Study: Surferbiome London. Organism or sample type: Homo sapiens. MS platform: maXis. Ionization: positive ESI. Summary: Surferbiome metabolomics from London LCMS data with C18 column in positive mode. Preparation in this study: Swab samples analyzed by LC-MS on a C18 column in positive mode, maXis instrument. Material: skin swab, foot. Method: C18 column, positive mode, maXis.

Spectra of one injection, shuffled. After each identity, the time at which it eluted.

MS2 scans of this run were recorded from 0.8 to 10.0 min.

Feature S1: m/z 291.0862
86.004   0.079; 91.048   0.086; 99.041   0.075; 123.043   0.506 <C7H7O2+>; 127.090   0.086; 127.939   0.094; 129.095   0.083; 139.038   1.000 <C7H7O3+>; 140.040   0.161; 140.058   0.073; 141.047   0.095; 147.044   0.090 <C9H7O2+>; 160.103   0.079; 165.056   0.360; 169.055   0.077; 184.044   0.076; 189.056   0.106; 200.037   0.080; 207.063   0.154 <C11H11O4+ (loss of C4H4O2)>; 233.072   0.076; 247.052   0.074; 249.075   0.082 <C13H13O5+ (loss of C2H2O)>; 257.097   0.088; 260.953   0.086; 263.079   0.127; 273.077   0.192; 273.128   0.077; 291.085   0.491 <precursor>
-> Ion formula C15H15O6+; adduct and structure open. Likely class: Flavonoids. Confidence 1.00. RT 2.09 min.
Candidates for C15H14O6 [M+H]+, with the chance of each: epicatechin, Oc1cc(O)c2c(c1)OC(c1ccc(O)c(O)c1)C(O)C2, p=24% | 2-(2,3-dihydroxyphenyl)-3,4-dihydro-2H-chromene-3,5,7-triol, Oc1cc(O)c2c(c1)OC(c1cccc(O)c1O)C(O)C2, p=5% | 3`,4,4`,5,7-Pentahydroxyflavan, Oc1cc(O)c2c(c1)OC(c1ccc(O)c(O)c1)CC2O, p=5% | other, p=66%

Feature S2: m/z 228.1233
84.089   0.095; 85.028   0.079 <C4H5O2+>; 105.032   0.198; 116.068   0.095; 121.072   0.107; 147.088   0.082; 147.115   0.120; 147.175   0.091; 149.059   1.000 <C9H9O2+ (loss of C2H9NO2)>; 149.087   0.104; 150.061   0.145; 151.030   0.085; 151.137   0.085; 153.084   0.094; 165.186   0.076; 167.073   0.083; 171.028   0.092; 174.028   0.116; 175.079   0.076; 182.156   0.076; 183.102   0.082 <C10H15O3+ (loss of CH3NO)>; 184.166   0.081; 186.083   0.078; 209.152   0.082; 211.096   0.316 <C11H15O4+ (loss of NH3)>; 211.129   0.081; 212.096   0.079; 212.104   0.088
-> Ion formula C11H18NO4+; adduct and structure open. Confidence 0.97. RT 1.73 min.

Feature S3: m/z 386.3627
120.101   0.101 <C5H14NO2+>; 177.163   0.053 <C13H21+>; 308.291   0.136; 310.310   1.000 <C20H40NO+ (loss of C3H8O2)>; 311.314   0.354; 368.387   0.051; 386.363   0.483 <precursor>
-> Ion C23H48NO3+, likely [M+H]+ of C23H47NO3; structure open. Likely class: Fatty Acyls. Confidence 0.92. RT 7.51 min.
Candidates for C23H47NO3 [M+H]+, with the chance of each: N-[2-(2-methoxyethoxy)ethyl]octadecanamide, CCCCCCCCCCCCCCCCCC(=O)NCCOCCOC, p=25% | other, p=75%

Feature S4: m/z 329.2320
99.079   0.197; 105.034   0.141 <C7H5O+>; 109.099   0.138; 139.076   0.088; 139.109   0.274; 141.089   0.083; 149.059   1.000 <C9H9O2+>; 155.106   0.142 <C9H15O2+>; 157.121   0.418 <C9H17O2+>; 161.093   0.074; 163.110   0.076; 173.114   0.147; 177.128   0.102; 189.113   0.084; 193.122   0.135; 195.100   0.099; 195.135   0.090; 196.144   0.075; 211.132   0.140 <C12H19O3+>; 275.200   0.136 <C18H27O2+ (loss of 3 H2O)>; 276.205   0.076; 277.176   0.075; 277.216   0.164; 293.211   0.591 <C18H29O3+ (loss of 2 H2O)>; 294.213   0.176; 309.203   0.141; 310.216   0.088; 311.220   0.249 <C18H31O4+ (loss of H2O)>
-> Ion formula C18H33O5+; adduct and structure open. Confidence 0.98. RT 4.48 min.

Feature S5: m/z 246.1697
86.093   0.079; 87.075   0.063; 95.046   0.094; 99.042   0.260; 109.060   0.099; 113.060   0.067 <C6H9O2+>; 119.081   0.067; 132.026   0.063; 135.079   0.110 <C9H11O+>; 151.111   0.164 <C10H15O+ (loss of C2H9NO3)>; 153.090   0.266 <C9H13O2+ (loss of C3H11NO2)>; 167.107   0.139 <C10H15O2+ (loss of C2H9NO2)>; 169.120   0.145; 175.109   0.112; 187.095   0.120 <C9H15O4+ (loss of C3H9N)>; 191.070   0.080; 193.081   0.063; 193.124   0.214; 193.150   0.063; 194.130   0.072; 211.095   0.105; 211.133   1.000 <C12H19O3+ (loss of H2O + NH3)>; 212.132   0.179; 227.128   0.070; 227.158   0.064; 229.144   0.312; 230.143   0.063; 244.205   0.071
-> Ion formula C12H24NO4+; adduct and structure open. Confidence 0.99. RT 2.34 min.

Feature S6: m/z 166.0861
84.958   0.077; 88.951   0.100; 93.067   0.097; 105.030   0.095; 105.050   0.081; 107.083   0.174; 120.080   1.000 <C8H10N+ (loss of CH2O2)>; 121.084   0.196; 121.105   0.082; 124.088   0.093; 125.064   0.071; 131.049   0.064 <C9H7O+ (loss of H2O + NH3)>; 131.086   0.059; 137.098   0.088; 139.069   0.059; 141.078   0.058; 145.015   0.086; 148.808   0.041; 149.060   0.129; 160.939   0.051; 163.029   0.088; 166.087   0.440 <precursor>
-> Ion C9H12NO2+, likely [M+H]+ of C9H11NO2; structure open. Confidence 0.90. RT 0.82 min.
Candidates, with the chance of each: Phenylalanine, NC(Cc1ccccc1)C(=O)O as [M+H]+, p=11% | Cinnamic acid, O=C(O)C=Cc1ccccc1 as [M+NH4]+, p=4% | other, p=85%

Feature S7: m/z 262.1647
109.102   0.098; 112.045   0.112; 121.100   0.091 <C9H13+>; 123.080   0.103 <C8H11O+>; 123.118   0.172; 125.093   0.121; 133.059   0.100; 135.082   0.092; 137.096   0.089 <C9H13O+>; 153.094   0.095; 153.124   0.123; 158.072   0.106 <C11H10O+•>; 163.110   0.193 <C11H15O+ (loss of CH9NO4)>; 171.096   0.152; 176.048   0.102; 181.121   0.361 <C11H17O2+ (loss of CH7NO3)>; 182.140   0.093; 191.106   0.162 <C12H15O2+ (loss of H9NO3)>; 205.079   0.086; 209.115   0.153; 210.121   0.089; 227.128   1.000 <C12H19O4+ (loss of H2O + NH3)>; 228.130   0.216; 241.090   0.121; 243.158   0.177; 245.142   0.166; 247.134   0.086; 252.108   0.099
-> Ion formula C12H24NO5+; adduct and structure open. Confidence 0.97. RT 3.40 min.

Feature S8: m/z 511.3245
181.049   0.326 <C9H9O4+>; 267.157   1.000; 268.159   0.108
-> Ion formula C26H48NaO8+; adduct and structure open. Confidence 0.98. RT 3.01 min.

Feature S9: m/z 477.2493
105.032   0.140 <C7H5O+>; 117.091   0.260 <C6H13O2+>; 163.075   1.000 <C10H11O2+>; 164.079   0.120; 239.128   0.917; 240.131   0.103
-> Ion C26H37O8+, likely [2M+H]+ of C13H18O4; structure open. Likely class: Benzene and substituted derivatives. Another ion of the same compound would help confirm this. Confidence 0.90. RT 4.17 min.

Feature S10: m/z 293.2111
83.047   0.050; 92.911   0.044; 95.051   0.076; 109.096   0.040; 123.077   0.108; 141.092   0.044; 151.111   0.424 <C10H15O+>; 152.117   0.061; 163.110   0.043; 165.127   0.055 <C11H17O+>; 165.153   0.046; 166.130   0.045; 175.082   0.048; 177.126   0.099 <C12H17O+>; 179.143   0.043 <C12H19O+>; 191.062   0.050; 191.142   0.056 <C13H19O+>; 208.851   0.044; 209.117   0.082 <C12H17O3+ (loss of C6H12)>; 219.170   0.042; 223.130   0.048; 247.206   0.053; 249.188   0.045; 275.199   0.109 <C18H27O2+ (loss of H2O)>; 276.293   0.041; 277.209   0.043; 291.190   0.041; 293.211   1.000 <precursor>
-> Ion formula C18H29O3+; adduct and structure open. Confidence 0.97. RT 5.72 min.

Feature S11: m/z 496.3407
96.084   0.036; 97.062   0.051; 104.106   0.331 <C5H14NO+>; 105.032   0.038; 120.878   0.042; 124.996   0.049; 154.049   0.040 <C7H8NO3+>; 155.110   0.036; 159.121   0.043; 163.076   0.050; 169.793   0.037; 171.120   0.037; 184.073   0.535 <C5H15NO4P+>; 184.097   0.060 <C9H14NO3+>; 185.077   0.064; 209.196   0.043; 245.133   0.058; 258.111   0.062; 258.310   0.042; 313.276   0.044; 325.240   0.041; 439.349   0.040; 478.328   0.067 <C24H49NO6P+ (loss of H2O)>; 481.321   0.046; 481.373   0.048; 485.062   0.042; 494.317   0.043; 496.341   1.000 <precursor>
-> Fragments are those of a lysophosphatidylcholine. Mass fits LPC 16:0, C24H50NO7P, as [M+H]+. RT 6.11 min.

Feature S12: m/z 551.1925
105.033   0.131 <C7H5O+>; 149.060   1.000 <C9H9O2+>; 150.062   0.195; 163.074   0.046; 193.086   0.544 <C11H13O3+>; 194.092   0.061; 341.103   0.138
-> Ion C30H31O10+, likely [M+H]+ of C30H30O10; structure open. Likely class: Benzene and substituted derivatives. Confidence 0.97. RT 6.11 min.
Candidates for C30H30O10 [M+H]+, with the chance of each: O=C(OCCOCCOC(=O)c1ccccc1C(=O)OCCOCCOC(=O)c1ccccc1)c1ccccc1 (in silico), p=22% | other, p=78%

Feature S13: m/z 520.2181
99.042   0.044; 105.033   0.095 <C7H5O+>; 106.049   0.062; 149.059   1.000 <C9H9O2+>; 150.062   0.069; 193.086   0.133 <C11H13O3+>; 293.102   0.390 <C15H17O6+>; 294.107   0.050; 337.127   0.119 <C17H21O7+>; 360.277   0.102; 503.193   0.060; 520.218   0.072 <precursor>
-> Ion C26H34NO10+, likely [M+NH4]+ of C26H30O10; structure open. Confidence 0.92. RT 5.63 min.
Candidates for C26H30O10 [M+NH4]+, with the chance of each: O=C(CCC(=O)OCCOCCOC(=O)c1ccccc1)OCCOCCOC(=O)c1ccccc1 (in silico), p=23% | other, p=77%
